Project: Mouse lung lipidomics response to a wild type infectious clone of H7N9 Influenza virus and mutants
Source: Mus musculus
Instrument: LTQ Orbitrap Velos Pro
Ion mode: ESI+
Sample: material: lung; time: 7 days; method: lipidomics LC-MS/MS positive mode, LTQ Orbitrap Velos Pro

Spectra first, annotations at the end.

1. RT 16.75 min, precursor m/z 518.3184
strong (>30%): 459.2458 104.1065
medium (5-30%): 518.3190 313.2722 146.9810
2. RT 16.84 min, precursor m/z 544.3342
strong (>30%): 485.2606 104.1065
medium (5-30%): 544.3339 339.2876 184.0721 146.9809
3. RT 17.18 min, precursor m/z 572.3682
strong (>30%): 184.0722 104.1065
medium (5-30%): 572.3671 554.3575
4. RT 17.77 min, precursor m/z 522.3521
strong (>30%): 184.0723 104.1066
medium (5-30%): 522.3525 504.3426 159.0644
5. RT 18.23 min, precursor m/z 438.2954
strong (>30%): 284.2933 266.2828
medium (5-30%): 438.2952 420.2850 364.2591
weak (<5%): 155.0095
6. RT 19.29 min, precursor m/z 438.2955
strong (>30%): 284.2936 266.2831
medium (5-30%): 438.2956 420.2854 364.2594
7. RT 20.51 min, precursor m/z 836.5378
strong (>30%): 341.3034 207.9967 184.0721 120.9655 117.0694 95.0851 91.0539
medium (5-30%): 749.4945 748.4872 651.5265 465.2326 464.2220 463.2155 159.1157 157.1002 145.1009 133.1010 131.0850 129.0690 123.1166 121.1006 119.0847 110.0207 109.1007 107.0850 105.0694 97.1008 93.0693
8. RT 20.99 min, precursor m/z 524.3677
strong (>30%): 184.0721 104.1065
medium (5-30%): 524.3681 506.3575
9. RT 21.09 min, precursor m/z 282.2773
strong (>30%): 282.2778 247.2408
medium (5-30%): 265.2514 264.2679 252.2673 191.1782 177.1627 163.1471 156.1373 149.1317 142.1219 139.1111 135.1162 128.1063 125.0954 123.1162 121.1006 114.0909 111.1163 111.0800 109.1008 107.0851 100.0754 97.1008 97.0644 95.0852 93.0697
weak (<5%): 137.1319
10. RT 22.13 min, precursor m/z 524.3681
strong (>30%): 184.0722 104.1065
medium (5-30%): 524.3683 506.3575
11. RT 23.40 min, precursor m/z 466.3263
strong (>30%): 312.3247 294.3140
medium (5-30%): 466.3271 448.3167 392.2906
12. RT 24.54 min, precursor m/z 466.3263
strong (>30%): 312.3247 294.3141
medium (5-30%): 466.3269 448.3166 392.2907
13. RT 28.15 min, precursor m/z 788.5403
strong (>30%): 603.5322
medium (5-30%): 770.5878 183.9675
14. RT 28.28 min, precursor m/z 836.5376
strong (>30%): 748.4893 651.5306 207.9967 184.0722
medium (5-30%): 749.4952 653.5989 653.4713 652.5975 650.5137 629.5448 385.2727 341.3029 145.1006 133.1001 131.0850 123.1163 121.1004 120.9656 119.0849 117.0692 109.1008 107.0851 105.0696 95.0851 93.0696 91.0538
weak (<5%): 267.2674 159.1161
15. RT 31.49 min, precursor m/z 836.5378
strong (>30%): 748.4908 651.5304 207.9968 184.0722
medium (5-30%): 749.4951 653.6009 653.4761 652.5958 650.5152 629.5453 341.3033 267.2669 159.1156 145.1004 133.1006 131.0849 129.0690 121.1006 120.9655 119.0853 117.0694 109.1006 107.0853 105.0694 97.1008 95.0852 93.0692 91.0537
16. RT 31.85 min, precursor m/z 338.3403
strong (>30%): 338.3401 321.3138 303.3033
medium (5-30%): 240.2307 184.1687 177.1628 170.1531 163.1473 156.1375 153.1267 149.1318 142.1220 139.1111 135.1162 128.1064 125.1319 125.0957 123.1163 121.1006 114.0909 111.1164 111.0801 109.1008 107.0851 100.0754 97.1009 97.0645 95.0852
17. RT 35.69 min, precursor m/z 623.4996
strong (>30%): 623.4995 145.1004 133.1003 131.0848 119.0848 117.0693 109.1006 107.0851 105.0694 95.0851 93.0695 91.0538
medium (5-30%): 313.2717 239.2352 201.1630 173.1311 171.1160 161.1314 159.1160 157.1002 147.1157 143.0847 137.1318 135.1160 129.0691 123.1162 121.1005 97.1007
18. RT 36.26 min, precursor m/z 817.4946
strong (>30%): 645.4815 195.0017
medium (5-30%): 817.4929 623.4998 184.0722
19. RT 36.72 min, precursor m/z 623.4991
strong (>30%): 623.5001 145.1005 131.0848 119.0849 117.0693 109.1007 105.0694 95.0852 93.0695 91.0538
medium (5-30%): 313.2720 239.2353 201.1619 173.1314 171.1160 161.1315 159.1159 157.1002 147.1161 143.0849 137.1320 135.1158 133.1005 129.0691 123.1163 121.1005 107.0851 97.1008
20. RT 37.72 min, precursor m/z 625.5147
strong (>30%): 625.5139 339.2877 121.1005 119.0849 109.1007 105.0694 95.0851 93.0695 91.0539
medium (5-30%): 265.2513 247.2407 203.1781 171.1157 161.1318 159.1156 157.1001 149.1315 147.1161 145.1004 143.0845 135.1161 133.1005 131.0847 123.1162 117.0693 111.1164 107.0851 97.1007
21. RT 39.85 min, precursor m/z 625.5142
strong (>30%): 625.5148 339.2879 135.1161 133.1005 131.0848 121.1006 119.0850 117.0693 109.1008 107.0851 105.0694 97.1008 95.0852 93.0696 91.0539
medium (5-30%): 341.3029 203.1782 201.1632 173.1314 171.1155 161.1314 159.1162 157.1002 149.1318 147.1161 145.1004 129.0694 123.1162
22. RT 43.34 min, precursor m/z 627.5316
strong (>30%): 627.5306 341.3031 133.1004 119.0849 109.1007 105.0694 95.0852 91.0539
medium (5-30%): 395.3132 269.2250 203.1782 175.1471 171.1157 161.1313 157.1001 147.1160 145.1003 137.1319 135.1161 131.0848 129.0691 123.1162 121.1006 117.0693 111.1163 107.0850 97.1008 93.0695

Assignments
1 (518.3184): Lipid LPC 16:0 (C24H50NO7P, [M+Na]+); chains and positions are not fixed.
Assigned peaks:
- 518.3190: C24H50NNaO7P+ (precursor)
- 459.2458: C21H41NaO7P+ loss of C3H9N
- 313.2722: C19H37O3+
- 146.9810: C2H5NaO4P+
- 104.1065: C5H14NO+
2 (544.3342): C26H52NO7P, seen as [M+Na]+: LPC 18:1. Belongs to lysophosphatidylcholine.
Assigned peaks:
- 544.3339: C26H52NNaO7P+ (precursor)
- 485.2606: C23H43NaO7P+ loss of C3H9N
- 339.2876: C21H39O3+
- 146.9809: C2H5NaO4P+
- 104.1065: C5H14NO+
3 (572.3682): LPC 22:4, C30H54NO7P, [M+H]+; lysophosphatidylcholine by its class-specific fragments.
Assigned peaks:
- 572.3671: C30H55NO7P+ (precursor)
- 554.3575: C30H53NO6P+ loss of H2O
- 184.0722: C5H15NO4P+
- 104.1065: C5H14NO+
4 (522.3521): Level 3: LPC 18:1 | C26H52NO7P | [M+H]+. Double-bond position and branching are not determined.
Assigned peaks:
- 522.3525: C26H53NO7P+ (precursor)
- 504.3426: C26H51NO6P+ loss of H2O
- 184.0723: C5H15NO4P+
- 159.0644: C7H11O4+
- 104.1066: C5H14NO+
5 (438.2954): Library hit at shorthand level: LPE O-16:1 | C21H44NO6P | [M+H]+. Compound class: ether lysophosphatidylethanolamine.
Assigned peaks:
- 438.2952: C21H45NO6P+ (precursor)
- 420.2850: C21H43NO5P+ loss of H2O
- 364.2591: C18H39NO4P+ loss of C3H6O2
- 284.2933: C18H38NO+
- 266.2828: C18H36N+
- 155.0095: C3H8O5P+
6 (438.2955): C21H44NO6P, seen as [M+H]+: LPE O-16:1. Class: ether lysophosphatidylethanolamine.
Assigned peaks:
- 438.2956: C21H45NO6P+ (precursor)
- 420.2854: C21H43NO5P+ loss of H2O
- 364.2594: C18H39NO4P+ loss of C3H6O2
- 284.2936: C18H38NO+
- 266.2831: C18H36N+
7 (836.5378): Lipid PS 40:6 (C46H78NO10P, [M+H]+); chains and positions are not fixed.
Assigned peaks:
- 748.4872: C42H71NO8P+ loss of C4H8O2
- 341.3034: C21H41O3+
- 184.0721: C5H15NO4P+
- 159.1157: C12H15+
- 157.1002: C12H13+
- 145.1009: C11H13+
- 133.1010: C10H13+
- 131.0850: C10H11+
- 129.0690: C10H9+
- 123.1166: C9H15+
- 121.1006: C9H13+
- 119.0847: C9H11+
- 117.0694: C9H9+
- 109.1007: C8H13+
- 107.0850: C8H11+
- 105.0694: C8H9+
- 97.1008: C7H13+
- 95.0851: C7H11+
- 93.0693: C7H9+
- 91.0539: C7H7+
8 (524.3677): Level 3: LPC 18:0 | C26H54NO7P | [M+H]+.
Assigned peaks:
- 524.3681: C26H55NO7P+ (precursor)
- 506.3575: C26H53NO6P+ loss of H2O
- 184.0721: C5H15NO4P+
- 104.1065: C5H14NO+
9 (282.2773): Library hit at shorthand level: FA 18:1 amide | C18H35NO | [M+H]+. Compound class: fatty acid amide.
Assigned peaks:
- 282.2778: C18H36NO+ (precursor)
- 265.2514: C18H33O+ loss of NH3
- 247.2408: C18H31+ loss of H2O + NH3
- 156.1373: C9H18NO+
- 149.1317: C11H17+
- 142.1219: C8H16NO+
- 139.1111: C9H15O+
- 137.1319: C10H17+
- 135.1162: C10H15+
- 128.1063: C7H14NO+
- 125.0954: C8H13O+
- 123.1162: C9H15+
- 121.1006: C9H13+
- 114.0909: C6H12NO+
- 111.1163: C8H15+
- 111.0800: C7H11O+
- 109.1008: C8H13+
- 107.0851: C8H11+
- 100.0754: C5H10NO+
- 97.1008: C7H13+
- 97.0644: C6H9O+
- 95.0852: C7H11+
- 93.0697: C7H9+
10 (524.3681): Fragments are those of a lysophosphatidylcholine. Mass fits LPC 18:0, C26H54NO7P, as [M+H]+. The spectrum gives chain length, not branching or attachment site.
Assigned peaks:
- 524.3683: C26H55NO7P+ (precursor)
- 506.3575: C26H53NO6P+ loss of H2O
- 184.0722: C5H15NO4P+
- 104.1065: C5H14NO+
11 (466.3263): Likely formula C23H48NO6P ([M+H]+, ion C23H49NO6P+). Likely class: Glycerophospholipids.
Assigned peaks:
- 466.3271: C23H49NO6P+ (precursor)
- 448.3167: C23H47NO5P+ loss of H2O
- 392.2906: C20H43NO4P+ loss of C3H6O2
- 312.3247: C20H42NO+
- 294.3140: C20H40N+
12 (466.3263): Likely formula C23H48NO6P ([M+H]+, ion C23H49NO6P+). Likely class: Glycerophospholipids.
Assigned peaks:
- 466.3269: C23H49NO6P+ (precursor)
- 448.3166: C23H47NO5P+ loss of H2O
- 392.2907: C20H43NO4P+ loss of C3H6O2
- 312.3247: C20H42NO+
- 294.3141: C20H40N+
13 (788.5403): [M+H]+ of PS 36:2, C42H78NO10P (rule-based lipid annotation). Only the total of carbons and double bonds is known.
Assigned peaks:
- 603.5322: C39H71O4+
14 (836.5376): Lipid PS 40:6 (C46H78NO10P, [M+H]+); chains and positions are not fixed.
Assigned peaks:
- 748.4893: C42H71NO8P+ loss of C4H8O2
- 653.4713: C34H70O9P+
- 652.5975: C44H78NO2+
- 650.5137: C42H68NO4+
- 629.5448: C41H73O4+
- 385.2727: C25H37O3+
- 341.3029: C21H41O3+
- 267.2674: C18H35O+
- 184.0722: C5H15NO4P+
- 159.1161: C12H15+
- 145.1006: C11H13+
- 133.1001: C10H13+
- 131.0850: C10H11+
- 123.1163: C9H15+
- 121.1004: C9H13+
- 119.0849: C9H11+
- 117.0692: C9H9+
- 109.1008: C8H13+
- 107.0851: C8H11+
- 105.0696: C8H9+
- 95.0851: C7H11+
- 93.0696: C7H9+
- 91.0538: C7H7+
15 (836.5378): Likely formula C46H78NO10P ([M+H]+, ion C46H79NO10P+). Likely class: Glycerophospholipids.
Assigned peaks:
- 748.4908: C42H71NO8P+ loss of C4H8O2
- 653.4761: C41H65O6+
- 629.5453: C41H73O4+
- 341.3033: C21H41O3+
- 267.2669: C18H35O+
- 184.0722: C5H15NO4P+
- 159.1156: C12H15+
- 145.1004: C11H13+
- 133.1006: C10H13+
- 131.0849: C10H11+
- 129.0690: C10H9+
- 121.1006: C9H13+
- 119.0853: C9H11+
- 117.0694: C9H9+
- 109.1006: C8H13+
- 107.0853: C8H11+
- 105.0694: C8H9+
- 97.1008: C7H13+
- 95.0852: C7H11+
- 93.0692: C7H9+
- 91.0537: C7H7+
16 (338.3403): Likely formula C22H43NO ([M+H]+, ion C22H44NO+). Likely class: Fatty Acyls.
Assigned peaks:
- 338.3401: C22H44NO+ (precursor)
- 321.3138: C22H41O+ loss of NH3
- 303.3033: C22H39+ loss of H2O + NH3
- 240.2307: C15H30NO+ loss of C7H14
- 184.1687: C11H22NO+
- 177.1628: C13H21+
- 170.1531: C10H20NO+
- 163.1473: C12H19+
- 156.1375: C9H18NO+
- 153.1267: C10H17O+
- 149.1318: C11H17+
- 142.1220: C8H16NO+
- 139.1111: C9H15O+
- 135.1162: C10H15+
- 128.1064: C7H14NO+
- 125.1319: C9H17+
- 125.0957: C8H13O+
- 123.1163: C9H15+
- 121.1006: C9H13+
- 114.0909: C6H12NO+
- 111.1164: C8H15+
- 111.0801: C7H11O+
- 109.1008: C8H13+
- 107.0851: C8H11+
- 100.0754: C5H10NO+
- 97.1009: C7H13+
- 97.0645: C6H9O+
- 95.0852: C7H11+
17 (623.4996): Likely formula C41H68O5 ([M+H-H2O]+, ion C41H67O4+). Likely class: Glycerolipids.
Assigned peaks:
- 623.4995: C41H67O4+ (precursor)
- 313.2717: C19H37O3+
- 239.2352: C16H31O+
- 201.1630: C15H21+
- 173.1311: C13H17+
- 171.1160: C13H15+
- 161.1314: C12H17+
- 159.1160: C12H15+
- 157.1002: C12H13+
- 147.1157: C11H15+
- 145.1004: C11H13+
- 143.0847: C11H11+
- 137.1318: C10H17+
- 135.1160: C10H15+
- 133.1003: C10H13+
- 131.0848: C10H11+
- 129.0691: C10H9+
- 123.1162: C9H15+
- 121.1005: C9H13+
- 119.0848: C9H11+
- 117.0693: C9H9+
- 109.1006: C8H13+
- 107.0851: C8H11+
- 105.0694: C8H9+
- 97.1007: C7H13+
- 95.0851: C7H11+
- 93.0695: C7H9+
- 91.0538: C7H7+
18 (817.4946): Tentative composition C44H75NaO10P+.
Assigned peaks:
- 817.4929: C44H75NaO10P+ (precursor)
- 195.0017: C3H9NaO6P+
19 (623.4991): Likely formula C41H68O5 ([M+H-H2O]+, ion C41H67O4+). Likely class: Glycerolipids.
Assigned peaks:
- 623.5001: C41H67O4+ (precursor)
- 313.2720: C19H37O3+
- 239.2353: C16H31O+
- 201.1619: C15H21+
- 173.1314: C13H17+
- 171.1160: C13H15+
- 161.1315: C12H17+
- 159.1159: C12H15+
- 157.1002: C12H13+
- 147.1161: C11H15+
- 145.1005: C11H13+
- 143.0849: C11H11+
- 137.1320: C10H17+
- 135.1158: C10H15+
- 133.1005: C10H13+
- 131.0848: C10H11+
- 129.0691: C10H9+
- 123.1163: C9H15+
- 121.1005: C9H13+
- 119.0849: C9H11+
- 117.0693: C9H9+
- 109.1007: C8H13+
- 107.0851: C8H11+
- 105.0694: C8H9+
- 97.1008: C7H13+
- 95.0852: C7H11+
- 93.0695: C7H9+
- 91.0538: C7H7+
20 (625.5147): Likely formula C41H70O5 ([M+H-H2O]+, ion C41H69O4+). Likely class: Glycerolipids.
Assigned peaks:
- 625.5139: C41H69O4+ (precursor)
- 339.2877: C21H39O3+
- 265.2513: C18H33O+
- 247.2407: C18H31+
- 203.1781: C15H23+
- 171.1157: C13H15+
- 161.1318: C12H17+
- 159.1156: C12H15+
- 157.1001: C12H13+
- 149.1315: C11H17+
- 147.1161: C11H15+
- 145.1004: C11H13+
- 143.0845: C11H11+
- 135.1161: C10H15+
- 133.1005: C10H13+
- 131.0847: C10H11+
- 123.1162: C9H15+
- 121.1005: C9H13+
- 119.0849: C9H11+
- 117.0693: C9H9+
- 111.1164: C8H15+
- 109.1007: C8H13+
- 107.0851: C8H11+
- 105.0694: C8H9+
- 97.1007: C7H13+
- 95.0851: C7H11+
- 93.0695: C7H9+
- 91.0539: C7H7+
21 (625.5142): Tentative composition C41H69O4+.
Assigned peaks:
- 625.5148: C41H69O4+ (precursor)
- 341.3029: C21H41O3+
- 339.2879: C21H39O3+
- 203.1782: C15H23+
- 201.1632: C15H21+
- 173.1314: C13H17+
- 171.1155: C13H15+
- 161.1314: C12H17+
- 159.1162: C12H15+
- 157.1002: C12H13+
- 149.1318: C11H17+
- 147.1161: C11H15+
- 145.1004: C11H13+
- 135.1161: C10H15+
- 133.1005: C10H13+
- 131.0848: C10H11+
- 129.0694: C10H9+
- 123.1162: C9H15+
- 121.1006: C9H13+
- 119.0850: C9H11+
- 117.0693: C9H9+
- 109.1008: C8H13+
- 107.0851: C8H11+
- 105.0694: C8H9+
- 97.1008: C7H13+
- 95.0852: C7H11+
- 93.0696: C7H9+
- 91.0539: C7H7+
22 (627.5316): Likely formula C41H72O5 ([M+H-H2O]+, ion C41H71O4+). Likely class: Glycerolipids.
Assigned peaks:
- 627.5306: C41H71O4+ (precursor)
- 395.3132: C24H43O4+
- 341.3031: C21H41O3+
- 269.2250: C20H29+
- 203.1782: C15H23+
- 175.1471: C13H19+
- 171.1157: C13H15+
- 161.1313: C12H17+
- 157.1001: C12H13+
- 147.1160: C11H15+
- 145.1003: C11H13+
- 137.1319: C10H17+
- 135.1161: C10H15+
- 133.1004: C10H13+
- 131.0848: C10H11+
- 129.0691: C10H9+
- 123.1162: C9H15+
- 121.1006: C9H13+
- 119.0849: C9H11+
- 117.0693: C9H9+
- 111.1163: C8H15+
- 109.1007: C8H13+
- 107.0850: C8H11+
- 105.0694: C8H9+
- 97.1008: C7H13+
- 95.0852: C7H11+
- 93.0695: C7H9+
- 91.0539: C7H7+
